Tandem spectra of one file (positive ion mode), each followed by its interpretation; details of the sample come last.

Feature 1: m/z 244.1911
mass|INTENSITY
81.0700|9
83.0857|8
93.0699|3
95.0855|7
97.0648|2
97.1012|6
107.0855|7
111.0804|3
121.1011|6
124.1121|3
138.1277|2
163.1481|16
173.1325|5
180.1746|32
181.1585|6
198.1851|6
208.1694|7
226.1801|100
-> Ion C13H26NO3+, likely [M+H]+ of C13H25NO3; structure open. Class: Fatty Acyls. tR 7.4 min.
Chance of each structure for C13H25NO3 [M+H]+: 13-amino-13-oxotridecanoic acid, NC(=O)CCCCCCCCCCCC(=O)O (in silico), p=0.21 | not listed, p=0.79
Annotated peaks: 226.1801: C13H24NO2+ | 208.1694: C13H22NO+ | 198.1851: C12H24NO+ | 181.1585: C12H21O+ | 180.1746: C12H22N+ | 173.1325: C13H17+ | 163.1481: C12H19+ | 121.1011: C9H13+ | 107.0855: C8H11+ | 97.1012: C7H13+ | 95.0855: C7H11+ | 83.0857: C6H11+ | 81.0700: C6H9+

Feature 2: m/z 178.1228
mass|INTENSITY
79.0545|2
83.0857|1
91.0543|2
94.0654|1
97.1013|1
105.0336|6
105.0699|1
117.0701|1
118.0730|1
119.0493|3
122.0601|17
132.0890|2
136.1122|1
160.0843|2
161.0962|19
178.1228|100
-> Ion C11H16NO+, likely [M+H]+ of C11H15NO; structure open. Class: Benzene and substituted derivatives. tR 7.4 min.
Chance of each structure for C11H15NO [M+H]+: 4-tert-butylbenzamide, CC(C)(C)c1ccc(C(N)=O)cc1, p=0.11 | not listed, p=0.89
Annotated peaks: 178.1228: C11H16NO+ (precursor) | 161.0962: C11H13O+ | 136.1122: C9H14N+ | 122.0601: C7H8NO+ | 119.0493: C8H7O+ | 105.0699: C8H9+ | 105.0336: C7H5O+ | 97.1013: C7H13+ | 94.0654: C6H8N+ | 91.0543: C7H7+ | 79.0545: C6H7+

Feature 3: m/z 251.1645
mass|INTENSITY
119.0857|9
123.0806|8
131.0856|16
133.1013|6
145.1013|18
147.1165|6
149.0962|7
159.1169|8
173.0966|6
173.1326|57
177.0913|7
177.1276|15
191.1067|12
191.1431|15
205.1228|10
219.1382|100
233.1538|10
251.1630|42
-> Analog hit: Methyl jasmonate | CCC=CCC1C(=O)CCC1CC(=O)OC | [M+H]+ | delta +26.0157 | +C2H2. That gives C15H22O3 ([M+H]+). Reads as C2H2 more (two carbons and a double bond). The formula is firmer than the structure. tR 7.4 min.
Annotated peaks: 251.1630: C15H23O3+ (precursor) | 233.1538: C15H21O2+ | 219.1382: C14H19O2+ | 191.1431: C13H19O+ | 191.1067: C12H15O2+ | 177.1276: C12H17O+ | 177.0913: C11H13O2+ | 173.1326: C13H17+ | 159.1169: C12H15+ | 149.0962: C10H13O+ | 147.1165: C11H15+ | 145.1013: C11H13+ | 133.1013: C10H13+ | 131.0856: C10H11+ | 123.0806: C8H11O+ | 119.0857: C9H11+

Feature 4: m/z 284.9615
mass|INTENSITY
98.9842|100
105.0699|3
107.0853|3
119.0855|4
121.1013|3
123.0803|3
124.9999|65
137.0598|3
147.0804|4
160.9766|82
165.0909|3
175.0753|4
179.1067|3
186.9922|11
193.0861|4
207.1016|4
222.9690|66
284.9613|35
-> Tentative: Tris(2-chloroethyl) phosphate (C6H12Cl3O4P, [M+H]+), O=P(OCCCl)(OCCCl)OCCCl, or a close isomer. Compound class: Organic acids and derivatives / Organic phosphoric acids and derivatives. tR 7.4 min.

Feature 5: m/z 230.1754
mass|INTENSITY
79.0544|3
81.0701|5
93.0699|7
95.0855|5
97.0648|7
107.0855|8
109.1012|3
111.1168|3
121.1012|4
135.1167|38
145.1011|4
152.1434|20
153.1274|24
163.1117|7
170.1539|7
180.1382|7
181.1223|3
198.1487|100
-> Ion C12H24NO3+, likely [M+H]+ of C12H23NO3; structure open. Class: Fatty Acyls. tR 7.4 min.
Annotated peaks: 198.1487: C11H20NO2+ | 180.1382: C11H18NO+ | 170.1539: C10H20NO+ | 163.1117: C11H15O+ | 153.1274: C10H17O+ | 152.1434: C10H18N+ | 135.1167: C10H15+ | 107.0855: C8H11+ | 97.0648: C6H9O+ | 95.0855: C7H11+ | 93.0699: C7H9+ | 81.0701: C6H9+

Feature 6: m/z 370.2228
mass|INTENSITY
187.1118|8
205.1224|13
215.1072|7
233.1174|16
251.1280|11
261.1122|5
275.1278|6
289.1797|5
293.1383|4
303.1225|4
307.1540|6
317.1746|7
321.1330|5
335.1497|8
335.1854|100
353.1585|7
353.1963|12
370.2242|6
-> Ion C19H32NO6+, likely [M+NH4]+ of C19H28O6; structure open. tR 7.4 min.
Annotated peaks: 370.2242: C19H32NO6+ (precursor) | 353.1963: C19H29O6+ | 335.1854: C19H27O5+ | 317.1746: C19H25O4+ | 307.1540: C17H23O5+ | 293.1383: C16H21O5+ | 289.1797: C18H25O3+ | 275.1278: C16H19O4+ | 251.1280: C14H19O4+ | 205.1224: C13H17O2+ | 187.1118: C13H15O+

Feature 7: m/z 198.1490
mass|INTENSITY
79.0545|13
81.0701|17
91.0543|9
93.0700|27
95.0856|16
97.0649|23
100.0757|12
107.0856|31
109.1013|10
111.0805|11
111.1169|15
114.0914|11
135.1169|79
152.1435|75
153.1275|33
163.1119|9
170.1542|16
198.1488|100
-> The ion is C11H20NO2+. Co-elutes with scan 5, which gives this ion as a fragment: possibly formed in the source. tR 7.5 min.
Annotated peaks: 198.1488: C11H20NO2+ (precursor) | 170.1542: C10H20NO+ | 163.1119: C11H15O+ | 153.1275: C10H17O+ | 152.1435: C10H18N+ | 135.1169: C10H15+ | 114.0914: C6H12NO+ | 111.1169: C8H15+ | 111.0805: C7H11O+ | 109.1013: C8H13+ | 107.0856: C8H11+ | 100.0757: C5H10NO+ | 97.0649: C6H9O+ | 95.0856: C7H11+ | 93.0700: C7H9+ | 91.0543: C7H7+ | 81.0701: C6H9+ | 79.0545: C6H7+

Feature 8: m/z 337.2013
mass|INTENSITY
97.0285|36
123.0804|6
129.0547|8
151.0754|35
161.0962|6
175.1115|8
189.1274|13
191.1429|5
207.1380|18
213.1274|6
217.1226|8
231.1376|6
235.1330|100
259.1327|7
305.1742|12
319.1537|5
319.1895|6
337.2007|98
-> Ion C19H29O5+, likely [M+H]+ of C19H28O5; structure open. tR 7.5 min.
Annotated peaks: 337.2007: C19H29O5+ (precursor) | 305.1742: C18H25O4+ | 259.1327: C16H19O3+ | 235.1330: C14H19O3+ | 231.1376: C15H19O2+ | 217.1226: C14H17O2+ | 207.1380: C13H19O2+ | 191.1429: C13H19O+ | 189.1274: C13H17O+ | 175.1115: C12H15O+ | 161.0962: C11H13O+ | 151.0754: C9H11O2+ | 129.0547: C6H9O3+ | 123.0804: C8H11O+ | 97.0285: C5H5O2+

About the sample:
Source given for the study: environmental samples
Mass spectrometer: Q Exactive
Preparation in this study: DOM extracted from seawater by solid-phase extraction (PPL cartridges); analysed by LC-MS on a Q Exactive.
Method: Q Exactive LC-MS
Material: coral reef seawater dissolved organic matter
Setting: coral reef
Extract: solid-phase extraction (PPL)
Dataset: DOM - Curacao Coral Reef
